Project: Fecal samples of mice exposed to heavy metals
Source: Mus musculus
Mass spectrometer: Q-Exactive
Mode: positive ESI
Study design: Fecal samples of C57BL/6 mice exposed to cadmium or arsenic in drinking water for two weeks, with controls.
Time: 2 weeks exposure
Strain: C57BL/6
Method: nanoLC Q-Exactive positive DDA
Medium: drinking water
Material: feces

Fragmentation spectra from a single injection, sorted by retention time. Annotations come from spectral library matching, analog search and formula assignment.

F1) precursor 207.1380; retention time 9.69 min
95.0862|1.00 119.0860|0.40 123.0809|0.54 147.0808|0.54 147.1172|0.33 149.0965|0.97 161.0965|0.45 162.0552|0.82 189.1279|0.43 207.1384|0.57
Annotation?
Composition C13H19O2+; not identified further. (p = 1.00).
Peak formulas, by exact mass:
  207.1384 C13H19O2+ (precursor)
  189.1279 C13H17O+ (H2O lost)
  161.0965 C11H13O+ (C2H6O lost)
  149.0965 C10H13O+ (C3H6O lost)
  147.1172 C11H15+ (C2H4O2 lost)
  147.0808 C10H11O+ (C3H8O lost)
  123.0809 C8H11O+ (C5H8O lost)
  119.0860 C9H11+ (C4H8O2 lost)
  95.0862 C7H11+ (C6H8O2 lost)

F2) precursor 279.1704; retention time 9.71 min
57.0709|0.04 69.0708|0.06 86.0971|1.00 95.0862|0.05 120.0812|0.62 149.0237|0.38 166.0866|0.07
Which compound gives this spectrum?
Formula C15H22N2O3, ion [M+H]+. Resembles H-Leu-Phe-OH (CC(C)CC(N)C(=O)NC(Cc1ccccc1)C(=O)O) but not peak for peak; possibly an isomer.
Peak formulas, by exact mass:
  166.0866 C9H12NO2+ (C6H11NO lost)
  149.0237 C8H5O3+ (C7H18N2 lost)
  120.0812 C8H10N+ (C7H13NO3 lost)
  95.0862 C7H11+ (C8H12N2O3 lost)
  86.0971 C5H12N+ (C10H11NO3 lost)
  69.0708 C5H9+

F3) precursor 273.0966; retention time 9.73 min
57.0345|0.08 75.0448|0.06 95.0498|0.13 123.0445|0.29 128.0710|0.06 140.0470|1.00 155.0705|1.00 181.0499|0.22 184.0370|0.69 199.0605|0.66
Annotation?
Ion C12H17O7+, likely [M+H]+ of C12H16O7; structure open. (p = 0.99).
Peak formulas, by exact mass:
  199.0605 C9H11O5+ (C3H6O2 lost)
  184.0370 C8H8O5+•
  181.0499 C9H9O4+ (C3H8O3 lost)
  155.0705 C8H11O3+ (C4H6O4 lost)
  140.0470 C7H8O3+•
  123.0445 C7H7O2+ (C5H10O5 lost)
  95.0498 C6H7O+ (C6H10O6 lost)
  75.0448 C3H7O2+ (C9H10O5 lost)
  57.0345 C3H5O+
Ranked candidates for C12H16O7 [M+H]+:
  COc1cc(C(=O)O)cc(OC)c1OCC(O)CO (in silico) (0.13)
  2,3-dihydroxypropyl 4-hydroxy-3,5-dimethoxybenzoate, COc1cc(C(=O)OCC(O)CO)cc(OC)c1O (0.10)
  COc1cc(C(=O)OC(CO)CO)cc(OC)c1O (0.10)
  COc1cc(C(=O)O)cc(OC)c1OC(CO)CO (in silico) (0.03)
  none of these (0.64)

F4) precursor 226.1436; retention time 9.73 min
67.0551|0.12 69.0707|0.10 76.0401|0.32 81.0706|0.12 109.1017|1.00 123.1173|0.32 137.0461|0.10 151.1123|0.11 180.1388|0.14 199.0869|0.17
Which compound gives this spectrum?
Composition C12H20NO3+; not identified further. (p = 1.00).
Peak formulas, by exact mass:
  180.1388 C11H18NO+ (CH2O2 lost)
  151.1123 C10H15O+ (C2H5NO2 lost)
  123.1173 C9H15+ (C3H5NO3 lost)
  109.1017 C8H13+ (C4H7NO3 lost)
  81.0706 C6H9+ (C6H11NO3 lost)
  76.0401 C2H6NO2+ (C10H14O lost)
  69.0707 C5H9+ (C7H11NO3 lost)
  67.0551 C5H7+ (C7H13NO3 lost)

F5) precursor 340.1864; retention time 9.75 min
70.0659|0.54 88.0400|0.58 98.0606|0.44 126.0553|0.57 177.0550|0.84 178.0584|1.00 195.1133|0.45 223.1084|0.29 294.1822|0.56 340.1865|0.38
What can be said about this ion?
Ion C16H26N3O5+, likely [M+H]+ of C16H25N3O5; structure open. (p = 0.84).
Peak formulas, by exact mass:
  340.1865 C16H26N3O5+ (precursor)
  294.1822 C15H24N3O3+ (CH2O2 lost)
  223.1084 C11H15N2O3+ (C5H11NO2 lost)
  195.1133 C10H15N2O2+ (C6H11NO3 lost)
  177.0550 C10H9O3+ (C6H17N3O2 lost)
  126.0553 C6H8NO2+
  98.0606 C5H8NO+
  88.0400 C3H6NO2+
  70.0659 C4H8N+
Ranked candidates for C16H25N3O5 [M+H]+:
  CC(C)C(NC(=O)C1CCCN1C(=O)C1CCCN1C=O)C(=O)O (in silico) (0.13)
  CC(C)C(NC(=O)C1CCCN1C=O)C(=O)N1CCCC1C(=O)O (in silico) (0.05)
  none of these (0.82)

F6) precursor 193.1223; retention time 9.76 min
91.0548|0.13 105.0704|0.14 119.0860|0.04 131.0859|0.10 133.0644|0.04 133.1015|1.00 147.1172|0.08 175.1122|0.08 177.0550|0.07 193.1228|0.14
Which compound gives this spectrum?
Composition C12H17O2+; not identified further. (p = 1.00).
Peak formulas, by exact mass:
  193.1228 C12H17O2+ (precursor)
  175.1122 C12H15O+ (H2O lost)
  147.1172 C11H15+ (CH2O2 lost)
  133.1015 C10H13+ (C2H4O2 lost)
  133.0644 C9H9O+ (C3H8O lost)
  131.0859 C10H11+ (C2H6O2 lost)
  119.0860 C9H11+ (C3H6O2 lost)
  105.0704 C8H9+ (C4H8O2 lost)
  91.0548 C7H7+ (C5H10O2 lost)
Ranked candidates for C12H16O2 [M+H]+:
  CC(=O)OC1CC2CC1C1CC=CC21 (0.10)
  C=C(C)C1C=CC2(C)OC(=O)CC2C1 (0.06)
  none of these (0.84)

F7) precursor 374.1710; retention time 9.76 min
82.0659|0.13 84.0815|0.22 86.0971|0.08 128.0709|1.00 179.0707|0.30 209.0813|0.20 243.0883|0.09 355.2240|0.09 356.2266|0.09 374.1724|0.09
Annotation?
Ion C19H24N3O5+, likely [M+H]+ of C19H23N3O5; structure open. (p = 0.92).
Peak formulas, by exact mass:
  374.1724 C19H24N3O5+ (precursor)
  209.0813 C11H13O4+ (C8H11N3O lost)
  179.0707 C10H11O3+ (C9H13N3O2 lost)
  128.0709 C6H10NO2+
  86.0971 C5H12N+
  84.0815 C5H10N+
  82.0659 C5H8N+

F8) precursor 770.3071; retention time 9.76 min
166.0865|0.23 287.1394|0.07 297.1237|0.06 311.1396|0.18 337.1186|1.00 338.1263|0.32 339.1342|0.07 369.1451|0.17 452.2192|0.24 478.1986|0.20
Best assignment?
Not annotated.

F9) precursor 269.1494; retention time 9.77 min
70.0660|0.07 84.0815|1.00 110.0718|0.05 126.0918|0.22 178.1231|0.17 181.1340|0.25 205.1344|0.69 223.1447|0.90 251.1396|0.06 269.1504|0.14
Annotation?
Ion C13H21N2O4+, likely [M+H]+ of C13H20N2O4; structure open. Likely class: Carboxylic acids and derivatives. (p = 0.90).
Peak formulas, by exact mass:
  269.1504 C13H21N2O4+ (precursor)
  251.1396 C13H19N2O3+ (H2O lost)
  223.1447 C12H19N2O2+ (CH2O2 lost)
  205.1344 C12H17N2O+ (CH2O2 + H2O lost)
  181.1340 C10H17N2O+ (C3H4O3 lost)
  178.1231 C11H16NO+ (C2H5NO3 lost)
  126.0918 C7H12NO+ (C6H9NO3 lost)
  84.0815 C5H10N+ (C8H11NO4 lost)
  70.0660 C4H8N+ (C9H13NO4 lost)

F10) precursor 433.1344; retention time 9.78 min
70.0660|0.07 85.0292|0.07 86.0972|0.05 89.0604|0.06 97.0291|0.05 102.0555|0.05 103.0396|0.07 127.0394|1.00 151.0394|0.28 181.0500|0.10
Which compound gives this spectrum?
Ion C18H25O12+, likely [M+H]+ of C18H24O12; structure open. (p = 0.92).
Peak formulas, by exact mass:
  181.0500 C9H9O4+
  151.0394 C8H7O3+
  127.0394 C6H7O3+
  103.0396 C4H7O3+
  97.0291 C5H5O2+
  89.0604 C4H9O2+
  85.0292 C4H5O2+
Ranked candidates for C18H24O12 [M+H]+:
  Licoagroside B, Cc1occc(=O)c1OC1OC(COC(=O)CC(C)(O)CC(=O)O)C(O)C(O)C1O (0.30)
  none of these (0.70)

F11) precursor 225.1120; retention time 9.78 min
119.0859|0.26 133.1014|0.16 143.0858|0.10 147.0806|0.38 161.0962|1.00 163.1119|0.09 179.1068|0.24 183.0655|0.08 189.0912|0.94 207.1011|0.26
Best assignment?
Ion C12H17O4+, likely [M+H]+ of C12H16O4; structure open. (p = 0.75).
Peak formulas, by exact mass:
  189.0912 C12H13O2+ (2 H2O lost)
  183.0655 C9H11O4+ (C3H6 lost)
  179.1068 C11H15O2+ (CH2O2 lost)
  163.1119 C11H15O+ (CH2O3 lost)
  161.0962 C11H13O+ (CH2O2 + H2O lost)
  147.0806 C10H11O+ (C2H6O3 lost)
  143.0858 C11H11+ (CH6O4 lost)
  133.1014 C10H13+ (C2H4O4 lost)
  119.0859 C9H11+ (C3H6O4 lost)

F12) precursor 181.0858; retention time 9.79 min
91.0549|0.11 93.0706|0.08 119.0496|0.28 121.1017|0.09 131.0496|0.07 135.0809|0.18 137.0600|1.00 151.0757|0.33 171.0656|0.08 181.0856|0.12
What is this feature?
Composition C10H13O3+; not identified further. (p = 1.00).
Peak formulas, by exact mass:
  181.0856 C10H13O3+ (precursor)
  151.0757 C9H11O2+ (CH2O lost)
  137.0600 C8H9O2+ (C2H4O lost)
  135.0809 C9H11O+ (CH2O2 lost)
  131.0496 C9H7O+ (CH6O2 lost)
  119.0496 C8H7O+ (C2H6O2 lost)
  93.0706 C7H9+ (C3H4O3 lost)
  91.0549 C7H7+ (C3H6O3 lost)

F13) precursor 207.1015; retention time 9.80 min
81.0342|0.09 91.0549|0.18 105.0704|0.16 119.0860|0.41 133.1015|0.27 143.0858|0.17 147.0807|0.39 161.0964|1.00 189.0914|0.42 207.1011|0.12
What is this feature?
Composition C12H15O3+; not identified further. (p = 1.00) May be an in-source fragment of F11.
Peak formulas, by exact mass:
  207.1011 C12H15O3+ (precursor)
  189.0914 C12H13O2+ (H2O lost)
  161.0964 C11H13O+ (CH2O2 lost)
  147.0807 C10H11O+ (C2H4O2 lost)
  143.0858 C11H11+ (CH2O2 + H2O lost)
  133.1015 C10H13+ (C2H2O3 lost)
  119.0860 C9H11+ (C3H4O3 lost)
  105.0704 C8H9+ (C4H6O3 lost)
  91.0549 C7H7+ (C5H8O3 lost)
  81.0342 C5H5O+ (C7H10O2 lost)

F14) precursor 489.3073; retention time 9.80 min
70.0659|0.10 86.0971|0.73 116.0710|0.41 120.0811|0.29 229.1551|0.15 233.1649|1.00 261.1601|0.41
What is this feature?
Composition C26H41N4O5+; not identified further. Likely class: Polypeptides. (p = 1.00).
Peak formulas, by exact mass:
  261.1601 C15H21N2O2+
  233.1649 C14H21N2O+
  229.1551 C11H21N2O3+
  120.0811 C8H10N+
  116.0710 C5H10NO2+
  86.0971 C5H12N+
  70.0659 C4H8N+

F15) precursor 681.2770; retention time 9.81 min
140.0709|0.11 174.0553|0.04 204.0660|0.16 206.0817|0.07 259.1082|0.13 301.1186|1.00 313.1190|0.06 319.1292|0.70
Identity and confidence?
No confident match or formula.

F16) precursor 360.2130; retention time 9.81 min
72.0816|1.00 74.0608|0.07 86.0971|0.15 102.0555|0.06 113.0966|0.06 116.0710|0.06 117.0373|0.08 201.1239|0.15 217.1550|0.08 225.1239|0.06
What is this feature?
Ion C16H30N3O6+, likely [M+H]+ of C16H29N3O6; structure open. (p = 0.98).
Peak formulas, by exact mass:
  225.1239 C11H17N2O3+ (C5H13NO3 lost)
  217.1550 C10H21N2O3+ (C6H9NO3 lost)
  201.1239 C9H17N2O3+ (C7H13NO3 lost)
  116.0710 C5H10NO2+
  113.0966 C7H13O+
  102.0555 C4H8NO2+
  86.0971 C5H12N+
  74.0608 C3H8NO+
  72.0816 C4H10N+

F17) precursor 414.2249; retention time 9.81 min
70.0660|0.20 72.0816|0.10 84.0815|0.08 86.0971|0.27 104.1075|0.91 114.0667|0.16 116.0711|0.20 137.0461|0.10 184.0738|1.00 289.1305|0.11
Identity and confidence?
Level 4: C17H36NO8P | [M+H]+.
Peak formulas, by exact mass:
  184.0738 C5H15NO4P+
  116.0711 C5H10NO2+
  104.1075 C5H14NO+
  86.0971 C5H12N+
  84.0815 C5H10N+
  72.0816 C4H10N+
  70.0660 C4H8N+

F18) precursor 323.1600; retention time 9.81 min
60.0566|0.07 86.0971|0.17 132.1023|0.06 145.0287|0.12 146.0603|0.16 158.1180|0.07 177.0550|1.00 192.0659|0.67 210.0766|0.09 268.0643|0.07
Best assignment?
Ion C16H23N2O5+, likely [M+H]+ of C16H22N2O5; structure open. (p = 0.71).
Peak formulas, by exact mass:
  210.0766 C10H12NO4+ (C6H11NO lost)
  192.0659 C10H10NO3+ (C6H13NO2 lost)
  177.0550 C10H9O3+ (C6H14N2O2 lost)
  158.1180 C8H16NO2+ (C8H7NO3 lost)
  146.0603 C9H8NO+ (C7H15NO4 lost)
  145.0287 C9H5O2+ (C7H18N2O3 lost)
  132.1023 C6H14NO2+ (C10H9NO3 lost)
  86.0971 C5H12N+

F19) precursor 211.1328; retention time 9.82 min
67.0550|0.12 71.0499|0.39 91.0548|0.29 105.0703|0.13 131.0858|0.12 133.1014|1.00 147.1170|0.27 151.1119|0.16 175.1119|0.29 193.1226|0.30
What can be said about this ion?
Composition C12H19O3+; not identified further. (p = 1.00).
Peak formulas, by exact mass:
  193.1226 C12H17O2+ (H2O lost)
  175.1119 C12H15O+ (2 H2O lost)
  151.1119 C10H15O+ (C2H4O2 lost)
  147.1170 C11H15+ (CH2O2 + H2O lost)
  133.1014 C10H13+ (C2H6O3 lost)
  131.0858 C10H11+ (C2H8O3 lost)
  105.0703 C8H9+ (C4H10O3 lost)
  91.0548 C7H7+ (C5H12O3 lost)
  71.0499 C4H7O+ (C8H12O2 lost)
  67.0550 C5H7+ (C7H12O3 lost)

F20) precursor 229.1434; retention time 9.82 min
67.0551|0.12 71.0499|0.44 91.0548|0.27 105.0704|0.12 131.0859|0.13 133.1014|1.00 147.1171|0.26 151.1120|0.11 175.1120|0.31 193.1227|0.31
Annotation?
Ion C12H21O4+, likely [M+H]+ of C12H20O4; structure open. (p = 0.98).
Peak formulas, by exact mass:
  193.1227 C12H17O2+ (2 H2O lost)
  175.1120 C12H15O+ (3 H2O lost)
  151.1120 C10H15O+ (C2H6O3 lost)
  147.1171 C11H15+ (CH6O4 lost)
  133.1014 C10H13+ (C2H8O4 lost)
  131.0859 C10H11+ (C2H10O4 lost)
  105.0704 C8H9+ (C4H12O4 lost)
  91.0548 C7H7+ (C5H14O4 lost)
  71.0499 C4H7O+ (C8H14O3 lost)
  67.0551 C5H7+ (C7H14O4 lost)

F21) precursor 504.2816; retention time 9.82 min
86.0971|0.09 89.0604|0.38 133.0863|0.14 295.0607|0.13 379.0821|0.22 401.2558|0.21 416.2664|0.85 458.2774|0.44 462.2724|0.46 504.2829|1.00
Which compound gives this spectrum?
Best formula C24H41NO10 as [M+H]+; not identified further.
Peak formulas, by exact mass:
  504.2829 C24H42NO10+ (precursor)
  462.2724 C22H40NO9+ (C2H2O lost)
  458.2774 C23H40NO8+ (CH2O2 lost)
  416.2664 C21H38NO7+ (C3H4O3 lost)
  401.2558 C21H37O7+ (C3H5NO3 lost)
  133.0863 C6H13O3+
  89.0604 C4H9O2+
  86.0971 C5H12N+

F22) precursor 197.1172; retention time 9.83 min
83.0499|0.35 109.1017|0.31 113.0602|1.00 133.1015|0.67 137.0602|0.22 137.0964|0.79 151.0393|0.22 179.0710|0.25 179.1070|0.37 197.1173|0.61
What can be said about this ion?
Ion C11H17O3+, likely [M+H]+ of C11H16O3; structure open. (p = 0.75).
Peak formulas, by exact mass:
  197.1173 C11H17O3+ (precursor)
  179.1070 C11H15O2+ (H2O lost)
  137.0964 C9H13O+ (C2H4O2 lost)
  137.0602 C8H9O2+ (C3H8O lost)
  133.1015 C10H13+ (CH2O2 + H2O lost)
  113.0602 C6H9O2+ (C5H8O lost)
  109.1017 C8H13+ (C3H4O3 lost)
  83.0499 C5H7O+ (C6H10O2 lost)

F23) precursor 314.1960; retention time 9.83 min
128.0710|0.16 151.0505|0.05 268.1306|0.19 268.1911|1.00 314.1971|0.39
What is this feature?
Composition C16H28NO5+; not identified further. (p = 0.98).
Peak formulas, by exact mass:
  314.1971 C16H28NO5+ (precursor)
  268.1911 C15H26NO3+ (CH2O2 lost)
  268.1306 C14H20O5+•
  128.0710 C6H10NO2+ (C10H18O3 lost)

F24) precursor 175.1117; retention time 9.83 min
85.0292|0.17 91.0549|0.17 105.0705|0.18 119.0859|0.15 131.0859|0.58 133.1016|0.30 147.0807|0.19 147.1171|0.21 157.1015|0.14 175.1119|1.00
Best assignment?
Composition C12H15O+; not identified further. (p = 1.00).
Peak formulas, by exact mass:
  175.1119 C12H15O+ (precursor)
  157.1015 C12H13+ (H2O lost)
  147.1171 C11H15+ (CO lost)
  147.0807 C10H11O+ (C2H4 lost)
  133.1016 C10H13+ (C2H2O lost)
  131.0859 C10H11+ (C2H4O lost)
  119.0859 C9H11+ (C3H4O lost)
  105.0705 C8H9+ (C4H6O lost)
  91.0549 C7H7+ (C5H8O lost)

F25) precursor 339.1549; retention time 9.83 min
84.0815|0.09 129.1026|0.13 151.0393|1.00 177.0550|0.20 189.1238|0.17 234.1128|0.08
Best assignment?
Ion C16H23N2O6+, likely [M+H]+ of C16H22N2O6; structure open. Likely class: Carboxylic acids and derivatives. (p = 0.99).
Peak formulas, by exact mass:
  234.1128 C13H16NO3+ (C3H7NO3 lost)
  189.1238 C8H17N2O3+ (C8H6O3 lost)
  177.0550 C10H9O3+ (C6H14N2O3 lost)
  151.0393 C8H7O3+ (C8H16N2O3 lost)
  129.1026 C6H13N2O+
  84.0815 C5H10N+
Ranked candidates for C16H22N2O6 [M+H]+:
  COc1cccc(C(=O)NCCCCC(NC(C)=O)C(=O)O)c1O (in silico) (0.12)
  COc1cc(C(=O)NCCCCC(NC(C)=O)C(=O)O)ccc1O (in silico) (0.03)
  none of these (0.85)

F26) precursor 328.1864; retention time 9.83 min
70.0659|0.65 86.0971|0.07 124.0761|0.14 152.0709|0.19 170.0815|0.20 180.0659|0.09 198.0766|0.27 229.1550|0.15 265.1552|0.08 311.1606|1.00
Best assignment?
Composition C15H26N3O5+; not identified further. (p = 0.92).
Peak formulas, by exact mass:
  311.1606 C15H23N2O5+ (NH3 lost)
  265.1552 C14H21N2O3+ (CH5NO2 lost)
  229.1550 C11H21N2O3+ (C4H5NO2 lost)
  198.0766 C9H12NO4+ (C6H14N2O lost)
  180.0659 C9H10NO3+ (C6H16N2O2 lost)
  170.0815 C8H12NO3+ (C7H14N2O2 lost)
  152.0709 C8H10NO2+ (C7H16N2O3 lost)
  124.0761 C7H10NO+
  86.0971 C5H12N+
  70.0659 C4H8N+

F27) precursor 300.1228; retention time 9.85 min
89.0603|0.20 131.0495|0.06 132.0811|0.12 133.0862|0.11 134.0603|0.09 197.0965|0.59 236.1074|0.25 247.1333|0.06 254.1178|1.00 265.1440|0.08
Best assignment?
Level 3: related to the [M+H]+ ion of a known compound, O=C(O)C(Cc1ccc(O)cc1)NC(C(=O)O)c1ccccc1, with -O (-15.9949 Da). So [M+H]+ of C17H17NO4. The formula is firmer than the structure.
Peak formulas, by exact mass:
  254.1178 C16H16NO2+ (CH2O2 lost)
  236.1074 C16H14NO+ (CH2O2 + H2O lost)
  197.0965 C14H13O+ (C3H5NO3 lost)
  134.0603 C8H8NO+ (C9H10O3 lost)
  132.0811 C9H10N+ (C8H8O4 lost)
  131.0495 C9H7O+ (C8H11NO3 lost)

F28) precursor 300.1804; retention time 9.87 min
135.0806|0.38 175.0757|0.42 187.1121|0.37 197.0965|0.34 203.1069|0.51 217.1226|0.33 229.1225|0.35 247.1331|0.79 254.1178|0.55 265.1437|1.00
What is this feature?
Ion C15H26NO5+, likely [M+NH4]+ of C15H22O5; structure open. (p = 0.99).
Peak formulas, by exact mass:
  265.1437 C15H21O4+ (H2O + NH3 lost)
  247.1331 C15H19O3+ (2 H2O + NH3 lost)
  229.1225 C15H17O2+ (H9NO3 lost)
  217.1226 C14H17O2+ (CH9NO3 lost)
  203.1069 C13H15O2+ (C2H11NO3 lost)
  197.0965 C14H13O+ (CH13NO4 lost)
  187.1121 C13H15O+ (C2H11NO4 lost)
  135.0806 C9H11O+ (C6H15NO4 lost)

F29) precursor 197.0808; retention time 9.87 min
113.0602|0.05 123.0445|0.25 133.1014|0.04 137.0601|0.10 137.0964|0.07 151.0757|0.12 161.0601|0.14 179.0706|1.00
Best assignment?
Ion C10H13O4+, likely [M+H]+ of C10H12O4; structure open. (p = 0.96).
Peak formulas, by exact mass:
  179.0706 C10H11O3+ (H2O lost)
  161.0601 C10H9O2+ (2 H2O lost)
  151.0757 C9H11O2+ (CH2O2 lost)
  137.0601 C8H9O2+ (C2H4O2 lost)
  123.0445 C7H7O2+ (C3H6O2 lost)
  113.0602 C6H9O2+ (C4H4O2 lost)

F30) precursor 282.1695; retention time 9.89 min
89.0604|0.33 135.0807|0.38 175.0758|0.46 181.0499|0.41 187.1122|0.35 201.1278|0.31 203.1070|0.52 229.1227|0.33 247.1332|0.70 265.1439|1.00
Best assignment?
Ion C15H24NO4+, likely [M+NH4]+ of C15H20O4; structure open. (p = 0.97).
Peak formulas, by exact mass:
  265.1439 C15H21O4+ (NH3 lost)
  247.1332 C15H19O3+ (H2O + NH3 lost)
  229.1227 C15H17O2+ (2 H2O + NH3 lost)
  203.1070 C13H15O2+ (C2H9NO2 lost)
  201.1278 C14H17O+ (CH7NO3 lost)
  187.1122 C13H15O+ (C2H9NO3 lost)
  181.0499 C9H9O4+ (C6H15N lost)
  135.0807 C9H11O+ (C6H13NO3 lost)
